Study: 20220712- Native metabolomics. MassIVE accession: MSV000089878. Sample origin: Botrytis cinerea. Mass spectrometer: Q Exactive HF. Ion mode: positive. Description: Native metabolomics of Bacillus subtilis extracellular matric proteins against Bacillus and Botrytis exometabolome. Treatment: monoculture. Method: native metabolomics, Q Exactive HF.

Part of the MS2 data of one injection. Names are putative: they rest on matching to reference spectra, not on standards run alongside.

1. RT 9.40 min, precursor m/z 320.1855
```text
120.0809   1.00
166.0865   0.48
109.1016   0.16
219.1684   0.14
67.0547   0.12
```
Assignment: Ion C18H26NO4+, likely [M+H]+ of C18H25NO4; structure open. Confidence 0.98.
Peak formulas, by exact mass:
- 166.0865 = C9H12NO2+
- 120.0809 = C8H10N+
- 109.1016 = C8H13+
- 67.0547 = C5H7+
Candidates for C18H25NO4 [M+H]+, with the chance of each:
- CC(=O)CCCCCCC(=O)NC(Cc1ccccc1)C(=O)O (in silico): 0.11
- other: 0.89

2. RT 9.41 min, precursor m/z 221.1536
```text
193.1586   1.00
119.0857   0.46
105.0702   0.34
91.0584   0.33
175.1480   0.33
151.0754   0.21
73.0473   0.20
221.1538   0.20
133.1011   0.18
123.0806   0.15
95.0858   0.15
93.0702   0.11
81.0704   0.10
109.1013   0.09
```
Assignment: Composition C14H21O2+; not identified further. Confidence 1.00.
Peak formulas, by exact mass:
- 221.1538 = precursor
- 193.1586 = C13H21O+ loss of CO
- 175.1480 = C13H19+ loss of CH2O2
- 151.0754 = C9H11O2+ loss of C5H10
- 133.1011 = C10H13+ loss of C4H8O2
- 123.0806 = C8H11O+ loss of C6H10O
- 119.0857 = C9H11+
- 109.1013 = C8H13+
- 105.0702 = C8H9+
- 95.0858 = C7H11+
- 93.0702 = C7H9+
- 81.0704 = C6H9+

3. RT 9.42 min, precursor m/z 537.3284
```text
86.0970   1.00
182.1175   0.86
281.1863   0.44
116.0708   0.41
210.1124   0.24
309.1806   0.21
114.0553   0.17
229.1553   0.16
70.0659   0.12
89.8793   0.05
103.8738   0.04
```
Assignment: Ion C27H45N4O7+, likely [M+H]+ of C27H44N4O7; structure open. Likely class: Carboxylic acids and derivatives. Confidence 0.96.
Peak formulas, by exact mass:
- 309.1806 = C16H25N2O4+
- 281.1863 = C15H25N2O3+
- 229.1553 = C11H21N2O3+
- 210.1124 = C11H16NO3+
- 182.1175 = C10H16NO2+
- 116.0708 = C5H10NO2+
- 114.0553 = C5H8NO2+
- 86.0970 = C5H12N+
- 70.0659 = C4H8N+

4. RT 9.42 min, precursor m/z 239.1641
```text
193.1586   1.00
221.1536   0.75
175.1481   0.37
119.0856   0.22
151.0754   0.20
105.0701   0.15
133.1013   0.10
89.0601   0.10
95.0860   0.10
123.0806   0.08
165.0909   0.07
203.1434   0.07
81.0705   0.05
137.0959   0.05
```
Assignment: Putatively 3,4-Dimethyl-5-pentyl-2-furanpropanoic acid (C14H22O3, [M+H]+): CCCCCc1oc(CCC(=O)O)c(C)c1C.
Peak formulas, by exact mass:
- 221.1536 = C14H21O2+ loss of H2O
- 203.1434 = C14H19O+ loss of 2 H2O
- 193.1586 = C13H21O+ loss of CH2O2
- 175.1481 = C13H19+ loss of CH2O2 + H2O
- 165.0909 = C10H13O2+ loss of C4H10O
- 151.0754 = C9H11O2+ loss of C5H12O
- 137.0959 = C9H13O+
- 133.1013 = C10H13+
- 123.0806 = C8H11O+
- 119.0856 = C9H11+
- 105.0701 = C8H9+
- 95.0860 = C7H11+
- 81.0705 = C6H9+

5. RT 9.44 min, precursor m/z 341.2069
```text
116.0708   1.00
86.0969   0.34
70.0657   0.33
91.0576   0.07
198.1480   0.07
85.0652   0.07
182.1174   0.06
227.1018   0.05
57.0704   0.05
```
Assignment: Ion C17H29N2O5+, likely [M+H]+ of C17H28N2O5; structure open. Confidence 0.99.
Peak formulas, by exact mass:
- 182.1174 = C10H16NO2+
- 116.0708 = C5H10NO2+
- 86.0969 = C5H12N+
- 85.0652 = C5H9O+
- 70.0657 = C4H8N+
- 57.0704 = C4H9+
Candidates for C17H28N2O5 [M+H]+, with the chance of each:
- CCC(C)C(=O)C(=O)NC(C(=O)N1CCCC1C(=O)O)C(C)CC (in silico): 0.08
- CCC(C)C(NC(=O)C(=O)CC(C)C)C(=O)N1CCCC1C(=O)O (in silico): 0.03
- other: 0.89

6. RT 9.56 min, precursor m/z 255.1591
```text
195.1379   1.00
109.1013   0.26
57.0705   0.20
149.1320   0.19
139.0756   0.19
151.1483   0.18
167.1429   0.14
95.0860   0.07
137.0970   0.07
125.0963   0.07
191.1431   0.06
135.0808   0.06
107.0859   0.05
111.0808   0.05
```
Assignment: Ion C14H23O4+, likely [M+H]+ of C14H22O4; structure open. Confidence 0.90.
Peak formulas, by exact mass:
- 195.1379 = C12H19O2+ loss of C2H4O2
- 191.1431 = C13H19O+ loss of CH2O2 + H2O
- 167.1429 = C11H19O+ loss of C3H4O3
- 151.1483 = C11H19+
- 149.1320 = C11H17+
- 139.0756 = C8H11O2+
- 137.0970 = C9H13O+
- 135.0808 = C9H11O+
- 125.0963 = C8H13O+
- 111.0808 = C7H11O+
- 109.1013 = C8H13+
- 107.0859 = C8H11+
- 95.0860 = C7H11+
- 57.0705 = C4H9+

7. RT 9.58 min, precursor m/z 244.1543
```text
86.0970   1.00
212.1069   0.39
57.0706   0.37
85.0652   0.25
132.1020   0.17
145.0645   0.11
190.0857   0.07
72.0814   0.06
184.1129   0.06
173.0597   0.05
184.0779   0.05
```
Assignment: Composition C12H22NO4+; not identified further. Likely class: Carboxylic acids and derivatives. Confidence 1.00.
Peak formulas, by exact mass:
- 145.0645 = C10H9O+ loss of C2H13NO3
- 132.1020 = C6H14NO2+
- 86.0970 = C5H12N+
- 85.0652 = C5H9O+
- 72.0814 = C4H10N+
- 57.0706 = C4H9+

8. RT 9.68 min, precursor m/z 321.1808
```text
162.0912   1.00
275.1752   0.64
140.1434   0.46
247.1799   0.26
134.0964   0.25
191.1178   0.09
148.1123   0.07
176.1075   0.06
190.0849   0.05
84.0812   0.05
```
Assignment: Ion C17H25N2O4+, likely [M+H]+ of C17H24N2O4; structure open. Confidence 0.93.
Peak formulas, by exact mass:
- 275.1752 = C16H23N2O2+ loss of CH2O2
- 247.1799 = C15H23N2O+ loss of C2H2O3
- 191.1178 = C11H15N2O+
- 176.1075 = C11H14NO+
- 162.0912 = C10H12NO+
- 148.1123 = C10H14N+
- 140.1434 = C9H18N+
- 134.0964 = C9H12N+
- 84.0812 = C5H10N+

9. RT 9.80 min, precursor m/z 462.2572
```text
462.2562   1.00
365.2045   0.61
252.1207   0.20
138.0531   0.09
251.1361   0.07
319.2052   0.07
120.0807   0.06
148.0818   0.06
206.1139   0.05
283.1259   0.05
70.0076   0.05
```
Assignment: Ion C22H37N3NaO6+, likely [M+Na]+ of C22H37N3O6; structure open. Likely class: Carboxylic acids and derivatives. Confidence 0.98.
Peak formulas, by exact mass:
- 462.2562 = precursor
- 365.2045 = C17H30N2NaO5+ loss of C5H7NO
- 319.2052 = C21H25N3+•
- 283.1259 = C11H20N2NaO5+
- 252.1207 = C11H19NNaO4+
- 251.1361 = C11H20N2NaO3+
- 206.1139 = C7H16N3O4+
- 138.0531 = C5H9NNaO2+
- 120.0807 = C8H10N+

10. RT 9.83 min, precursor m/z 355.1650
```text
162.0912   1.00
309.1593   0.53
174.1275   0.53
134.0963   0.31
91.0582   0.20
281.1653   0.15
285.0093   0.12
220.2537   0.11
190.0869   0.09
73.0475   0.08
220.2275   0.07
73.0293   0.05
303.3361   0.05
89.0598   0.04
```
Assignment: Ion C20H23N2O4+, likely [M+H]+ of C20H22N2O4; structure open. Likely class: Carboxylic acids and derivatives. Confidence 0.96.
Peak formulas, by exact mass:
- 309.1593 = C19H21N2O2+ loss of CH2O2
- 281.1653 = C18H21N2O+ loss of C2H2O3
- 190.0869 = C11H12NO2+
- 174.1275 = C12H16N+
- 162.0912 = C10H12NO+
- 134.0963 = C9H12N+
- 73.0293 = C3H5O2+

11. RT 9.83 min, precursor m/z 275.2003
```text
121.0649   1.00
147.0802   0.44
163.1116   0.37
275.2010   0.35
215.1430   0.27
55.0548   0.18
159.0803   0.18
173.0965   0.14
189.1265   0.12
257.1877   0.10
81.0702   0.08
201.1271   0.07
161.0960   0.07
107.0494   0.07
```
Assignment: Composition C18H27O2+; not identified further. Confidence 0.99.
Peak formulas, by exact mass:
- 275.2010 = precursor
- 215.1430 = C15H19O+ loss of C3H8O
- 201.1271 = C14H17O+ loss of C4H10O
- 173.0965 = C12H13O+
- 163.1116 = C11H15O+
- 161.0960 = C11H13O+
- 159.0803 = C11H11O+
- 147.0802 = C10H11O+
- 121.0649 = C8H9O+
- 107.0494 = C7H7O+
- 81.0702 = C6H9+
- 55.0548 = C4H7+

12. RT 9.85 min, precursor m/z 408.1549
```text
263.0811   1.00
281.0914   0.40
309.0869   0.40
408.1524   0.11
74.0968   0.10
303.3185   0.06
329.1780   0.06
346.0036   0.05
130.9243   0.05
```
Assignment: Ion C22H22N3O5+, likely [M+H]+ of C22H21N3O5; structure open. Confidence 0.94.
Peak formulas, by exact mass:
- 408.1524 = precursor
- 309.0869 = C17H13N2O4+ loss of C5H9NO
- 263.0811 = C16H11N2O2+
- 74.0968 = C4H12N+
Candidates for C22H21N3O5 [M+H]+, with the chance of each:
- CC(C)C(NC(=O)c1cc2c([nH]c3ccccc32)c(-c2ccc(CO)o2)n1)C(=O)O (in silico): 0.23
- other: 0.77

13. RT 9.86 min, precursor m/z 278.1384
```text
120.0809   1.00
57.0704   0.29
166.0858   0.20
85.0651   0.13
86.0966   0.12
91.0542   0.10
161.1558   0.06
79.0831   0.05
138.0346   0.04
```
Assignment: Ion C15H20NO4+, likely [M+H]+ of C15H19NO4; structure open. Confidence 0.99.
Peak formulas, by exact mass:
- 166.0858 = C9H12NO2+
- 120.0809 = C8H10N+
- 91.0542 = C7H7+
- 86.0966 = C5H12N+
- 85.0651 = C5H9O+
- 57.0704 = C4H9+
Candidates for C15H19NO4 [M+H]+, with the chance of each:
- CC(C)CC(=O)C(=O)NC(Cc1ccccc1)C(=O)O (in silico): 0.15
- CCC(C)C(=O)C(=O)NC(Cc1ccccc1)C(=O)O (in silico): 0.03
- other: 0.82

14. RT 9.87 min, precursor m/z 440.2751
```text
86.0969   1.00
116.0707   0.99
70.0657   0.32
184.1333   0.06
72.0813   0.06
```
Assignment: Ion C22H38N3O6+, likely [M+H]+ of C22H37N3O6; structure open. Likely class: Carboxylic acids and derivatives. Confidence 0.93.
Peak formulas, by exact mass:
- 184.1333 = C10H18NO2+
- 116.0707 = C5H10NO2+
- 86.0969 = C5H12N+
- 72.0813 = C4H10N+
- 70.0657 = C4H8N+

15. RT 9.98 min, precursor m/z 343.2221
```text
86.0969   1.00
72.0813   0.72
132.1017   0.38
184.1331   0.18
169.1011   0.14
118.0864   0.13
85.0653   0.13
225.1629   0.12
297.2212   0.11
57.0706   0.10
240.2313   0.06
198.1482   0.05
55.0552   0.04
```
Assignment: Ion C17H31N2O5+, likely [M+H]+ of C17H30N2O5; structure open. Likely class: Carboxylic acids and derivatives. Confidence 0.98.
Peak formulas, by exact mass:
- 198.1482 = C11H20NO2+
- 184.1331 = C10H18NO2+
- 169.1011 = C13H13+
- 132.1017 = C6H14NO2+
- 118.0864 = C5H12NO2+
- 86.0969 = C5H12N+
- 85.0653 = C5H9O+
- 72.0813 = C4H10N+
- 57.0706 = C4H9+
- 55.0552 = C4H7+

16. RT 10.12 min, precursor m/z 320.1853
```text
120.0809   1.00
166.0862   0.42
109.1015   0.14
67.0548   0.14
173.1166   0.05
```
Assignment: Ion C18H26NO4+, likely [M+H]+ of C18H25NO4; structure open. Confidence 0.99.
Peak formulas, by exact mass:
- 173.1166 = C9H17O3+
- 166.0862 = C9H12NO2+
- 120.0809 = C8H10N+
- 109.1015 = C8H13+
- 67.0548 = C5H7+
Candidates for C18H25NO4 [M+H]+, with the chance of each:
- CC(=O)CCCCCCC(=O)NC(Cc1ccccc1)C(=O)O (in silico): 0.11
- other: 0.89

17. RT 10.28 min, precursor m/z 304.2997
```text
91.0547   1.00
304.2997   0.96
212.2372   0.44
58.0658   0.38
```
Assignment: [M]+ of C21H38N: Benzododecinium, CCCCCCCCCCCC[N+](C)(C)Cc1ccccc1, or an isomer much like it. Likely class: Benzene and substituted derivatives. Confidence 0.97.
Peak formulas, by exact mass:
- 304.2997 = precursor
- 212.2372 = C14H30N+ loss of C7H8
- 91.0547 = C7H7+
- 58.0658 = C3H8N+
Candidates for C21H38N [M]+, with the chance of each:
- Benzododecinium, CCCCCCCCCCCC[N+](C)(C)Cc1ccccc1: 0.97
- other: 0.03

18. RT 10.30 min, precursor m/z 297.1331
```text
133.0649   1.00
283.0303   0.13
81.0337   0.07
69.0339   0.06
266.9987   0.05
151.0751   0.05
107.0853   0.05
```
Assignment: Ion C15H21O6+, likely [M+H]+ of C15H20O6; structure open. Likely class: Benzene and substituted derivatives. Confidence 0.92.
Peak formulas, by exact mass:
- 151.0751 = C9H11O2+
- 133.0649 = C9H9O+
- 107.0853 = C8H11+
- 81.0337 = C5H5O+
- 69.0339 = C4H5O+

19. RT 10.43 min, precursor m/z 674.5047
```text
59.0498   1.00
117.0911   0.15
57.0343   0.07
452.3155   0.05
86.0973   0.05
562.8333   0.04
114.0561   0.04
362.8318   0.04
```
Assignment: Best structure, with high confidence: PPG (11), CC(O)COC(C)COC(C)COC(C)COC(C)COC(C)COC(C)COC(C)COC(C)COC(C)COC(C)CO (C33H68O12, [M+NH4]+). Confidence 0.90.
Peak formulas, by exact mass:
- 117.0911 = C6H13O2+
- 59.0498 = C3H7O+
- 57.0343 = C3H5O+
Candidates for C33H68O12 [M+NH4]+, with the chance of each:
- PPG (11), CC(O)COC(C)COC(C)COC(C)COC(C)COC(C)COC(C)COC(C)COC(C)COC(C)COC(C)CO: 0.90
- other: 0.10

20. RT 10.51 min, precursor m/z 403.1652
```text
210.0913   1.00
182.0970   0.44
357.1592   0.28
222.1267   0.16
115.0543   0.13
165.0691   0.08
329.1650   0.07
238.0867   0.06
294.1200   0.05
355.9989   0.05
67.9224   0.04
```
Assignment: Ion C24H23N2O4+, likely [M+H]+ of C24H22N2O4; structure open. Likely class: Carboxylic acids and derivatives. Confidence 0.86.
Peak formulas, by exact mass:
- 357.1592 = C23H21N2O2+ loss of CH2O2
- 329.1650 = C22H21N2O+ loss of C2H2O3
- 238.0867 = C15H12NO2+
- 210.0913 = C14H12NO+
- 182.0970 = C13H12N+
- 165.0691 = C13H9+
- 115.0543 = C9H7+

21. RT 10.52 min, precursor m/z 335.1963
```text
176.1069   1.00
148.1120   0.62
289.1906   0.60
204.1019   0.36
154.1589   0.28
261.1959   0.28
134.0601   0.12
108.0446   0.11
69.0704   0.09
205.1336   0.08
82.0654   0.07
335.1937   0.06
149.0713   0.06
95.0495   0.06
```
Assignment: Ion C18H27N2O4+, likely [M+H]+ of C18H26N2O4; structure open. Likely class: Carboxylic acids and derivatives. Confidence 0.86.
Peak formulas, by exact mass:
- 335.1937 = precursor
- 289.1906 = C17H25N2O2+ loss of CH2O2
- 261.1959 = C16H25N2O+ loss of C2H2O3
- 205.1336 = C12H17N2O+
- 204.1019 = C12H14NO2+
- 176.1069 = C11H14NO+
- 154.1589 = C10H20N+
- 149.0713 = C8H9N2O+
- 148.1120 = C10H14N+
- 134.0601 = C8H8NO+
- 108.0446 = C6H6NO+
- 95.0495 = C6H7O+
- 82.0654 = C5H8N+
- 69.0704 = C5H9+

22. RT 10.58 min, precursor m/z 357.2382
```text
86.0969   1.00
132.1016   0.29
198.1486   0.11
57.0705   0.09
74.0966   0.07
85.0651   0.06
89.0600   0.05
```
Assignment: Ion C18H33N2O5+, likely [M+H]+ of C18H32N2O5; structure open. Confidence 0.99.
Peak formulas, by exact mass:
- 198.1486 = C11H20NO2+
- 132.1016 = C6H14NO2+
- 86.0969 = C5H12N+
- 85.0651 = C5H9O+
- 74.0966 = C4H12N+
- 57.0705 = C4H9+

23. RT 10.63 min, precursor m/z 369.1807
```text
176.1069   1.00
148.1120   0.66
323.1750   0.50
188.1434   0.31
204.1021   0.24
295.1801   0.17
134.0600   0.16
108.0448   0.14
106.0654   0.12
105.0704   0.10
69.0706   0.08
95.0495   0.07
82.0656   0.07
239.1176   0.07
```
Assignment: Ion C21H25N2O4+, likely [M+H]+ of C21H24N2O4; structure open. Likely class: Carboxylic acids and derivatives. Confidence 0.80.
Peak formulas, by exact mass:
- 323.1750 = C20H23N2O2+ loss of CH2O2
- 295.1801 = C19H23N2O+ loss of C2H2O3
- 239.1176 = C15H15N2O+
- 204.1021 = C12H14NO2+
- 188.1434 = C13H18N+
- 176.1069 = C11H14NO+
- 148.1120 = C10H14N+
- 134.0600 = C8H8NO+
- 108.0448 = C6H6NO+
- 106.0654 = C7H8N+
- 105.0704 = C8H9+
- 95.0495 = C6H7O+
- 82.0656 = C5H8N+
- 69.0706 = C5H9+

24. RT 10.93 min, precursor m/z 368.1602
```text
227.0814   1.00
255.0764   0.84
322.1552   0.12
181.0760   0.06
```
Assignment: Ion C20H22N3O4+, likely [M+H]+ of C20H21N3O4; structure open. Confidence 1.00.
Peak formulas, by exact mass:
- 322.1552 = C19H20N3O2+ loss of CH2O2
- 255.0764 = C14H11N2O3+
- 227.0814 = C13H11N2O2+
- 181.0760 = C12H9N2+
Candidates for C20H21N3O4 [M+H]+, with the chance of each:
- CC(=O)c1nc(C(=O)NC(CC(C)C)C(=O)O)cc2c1[nH]c1ccccc12 (in silico): 0.09
- CCC(C)C(NC(=O)c1cc2c([nH]c3ccccc32)c(C(C)=O)n1)C(=O)O (in silico): 0.03
- other: 0.88

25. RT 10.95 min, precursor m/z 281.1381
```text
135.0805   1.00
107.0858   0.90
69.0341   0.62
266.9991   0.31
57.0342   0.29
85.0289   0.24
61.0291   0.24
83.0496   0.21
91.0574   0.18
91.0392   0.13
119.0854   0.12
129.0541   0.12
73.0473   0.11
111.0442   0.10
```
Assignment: Composition C15H21O5+; not identified further. Confidence 1.00.
Peak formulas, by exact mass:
- 135.0805 = C9H11O+
- 129.0541 = C6H9O3+
- 119.0854 = C9H11+
- 111.0442 = C6H7O2+
- 107.0858 = C8H11+
- 91.0392 = C3H7O3+
- 85.0289 = C4H5O2+
- 83.0496 = C5H7O+
- 69.0341 = C4H5O+
- 61.0291 = C2H5O2+
- 57.0342 = C3H5O+
Candidates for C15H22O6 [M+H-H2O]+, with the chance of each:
- Cc1ccc(C2OC(CO)C(O)C(C(O)CO)O2)cc1C: 0.27
- Cc1ccc(C2OCC(O)C(C(O)C(O)CO)O2)cc1C: 0.09
- Cc1ccc(C2OCC(O)C(C(O)C(O)CO)O2)c(C)c1: 0.07
- other: 0.57

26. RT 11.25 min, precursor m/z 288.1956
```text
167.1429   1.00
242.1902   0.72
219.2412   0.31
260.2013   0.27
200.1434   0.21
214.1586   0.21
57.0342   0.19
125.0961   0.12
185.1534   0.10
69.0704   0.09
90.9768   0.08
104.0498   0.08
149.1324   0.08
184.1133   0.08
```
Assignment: Composition C18H26NO2+; not identified further. Confidence 0.99.
Peak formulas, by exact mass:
- 260.2013 = C17H26NO+ loss of CO
- 242.1902 = C17H24N+ loss of CH2O2
- 214.1586 = C15H20N+ loss of C3H6O2
- 200.1434 = C14H18N+ loss of C4H8O2
- 185.1534 = C11H21O2+
- 167.1429 = C11H19O+
- 149.1324 = C11H17+
- 125.0961 = C8H13O+
- 104.0498 = C7H6N+
- 69.0704 = C5H9+
- 57.0342 = C3H5O+

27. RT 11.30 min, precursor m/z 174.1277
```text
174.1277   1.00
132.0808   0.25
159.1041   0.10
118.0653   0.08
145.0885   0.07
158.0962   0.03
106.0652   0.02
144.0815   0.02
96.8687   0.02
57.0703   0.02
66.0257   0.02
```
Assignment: 2,2,4-Trimethyl-1,2-dihydroquinoline, C12H15N, [M+H]+, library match (level 2). SMILES CC1=CC(C)(C)Nc2ccccc21.
Peak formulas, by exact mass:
- 174.1277 = precursor
- 159.1041 = C11H13N+•
- 158.0962 = C11H12N+ loss of CH4
- 145.0885 = C10H11N+•
- 144.0815 = C10H10N+ loss of C2H6
- 132.0808 = C9H10N+ loss of C3H6
- 118.0653 = C8H8N+ loss of C4H8

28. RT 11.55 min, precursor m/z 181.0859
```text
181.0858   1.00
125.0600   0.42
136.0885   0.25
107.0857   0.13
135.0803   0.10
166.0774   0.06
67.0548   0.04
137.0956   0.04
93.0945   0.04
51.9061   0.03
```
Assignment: Composition C10H13O3+; not identified further. Confidence 1.00.
Peak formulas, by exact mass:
- 181.0858 = precursor
- 137.0956 = C9H13O+ loss of CO2
- 136.0885 = C9H12O+•
- 135.0803 = C9H11O+ loss of CH2O2
- 125.0600 = C7H9O2+ loss of C3H4O
- 107.0857 = C8H11+ loss of C2H2O3
- 67.0548 = C5H7+

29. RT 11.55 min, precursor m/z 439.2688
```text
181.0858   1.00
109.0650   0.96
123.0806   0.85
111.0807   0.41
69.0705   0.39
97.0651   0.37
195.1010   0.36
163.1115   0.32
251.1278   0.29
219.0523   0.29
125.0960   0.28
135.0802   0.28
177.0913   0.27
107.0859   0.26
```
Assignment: Composition C24H39O7+; not identified further. Confidence 1.00.
Peak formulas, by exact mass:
- 251.1278 = C14H19O4+
- 195.1010 = C11H15O3+
- 181.0858 = C10H13O3+
- 177.0913 = C11H13O2+
- 163.1115 = C11H15O+
- 135.0802 = C9H11O+
- 125.0960 = C8H13O+
- 123.0806 = C8H11O+
- 111.0807 = C7H11O+
- 109.0650 = C7H9O+
- 107.0859 = C8H11+
- 97.0651 = C6H9O+
- 69.0705 = C5H9+

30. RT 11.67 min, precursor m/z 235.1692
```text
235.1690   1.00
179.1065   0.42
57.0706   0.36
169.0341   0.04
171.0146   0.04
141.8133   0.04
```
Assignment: Ion C15H23O2+, likely [M+H]+ of C15H22O2; structure open. Confidence 0.93.
Peak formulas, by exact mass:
- 235.1690 = precursor
- 179.1065 = C11H15O2+ loss of C4H8
- 57.0706 = C4H9+
Candidates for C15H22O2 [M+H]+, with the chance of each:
- 3,5-Ditert-butyl-4-hydroxybenzaldehyde, CC(C)(C)c1cc(C=O)cc(C(C)(C)C)c1O: 0.41
- 3,5-Di-tert-butylsalicylaldehyde, CC(C)(C)c1cc(C=O)c(O)c(C(C)(C)C)c1: 0.07
- other: 0.52

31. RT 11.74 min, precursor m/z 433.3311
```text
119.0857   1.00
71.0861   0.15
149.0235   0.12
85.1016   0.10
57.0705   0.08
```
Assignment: Composition C27H45O4+; not identified further. Confidence 0.99.
Peak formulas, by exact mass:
- 149.0235 = C8H5O3+
- 119.0857 = C9H11+
- 85.1016 = C6H13+
- 71.0861 = C5H11+
- 57.0705 = C4H9+

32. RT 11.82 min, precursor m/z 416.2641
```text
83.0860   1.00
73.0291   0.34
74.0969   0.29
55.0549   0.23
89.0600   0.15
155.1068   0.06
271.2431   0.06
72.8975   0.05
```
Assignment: Composition C21H38NO7+; not identified further. Confidence 0.96.
Peak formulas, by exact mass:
- 271.2431 = C20H31+
- 155.1068 = C9H15O2+
- 89.0600 = C4H9O2+
- 83.0860 = C6H11+
- 73.0291 = C3H5O2+
- 55.0549 = C4H7+

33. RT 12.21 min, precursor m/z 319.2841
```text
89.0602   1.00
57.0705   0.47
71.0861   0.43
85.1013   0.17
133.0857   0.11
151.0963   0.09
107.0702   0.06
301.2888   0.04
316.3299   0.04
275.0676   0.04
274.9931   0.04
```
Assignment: C18H38O4, seen as [M+H]+. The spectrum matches Triethylene Glycol Monododecyl Ether, CCCCCCCCCCCCOCCOCCOCCO (MSI level 2). The spectrum does not place double bonds or branches.
Peak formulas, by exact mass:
- 151.0963 = C6H15O4+
- 107.0702 = C4H11O3+
- 85.1013 = C6H13+
- 71.0861 = C5H11+
- 57.0705 = C4H9+
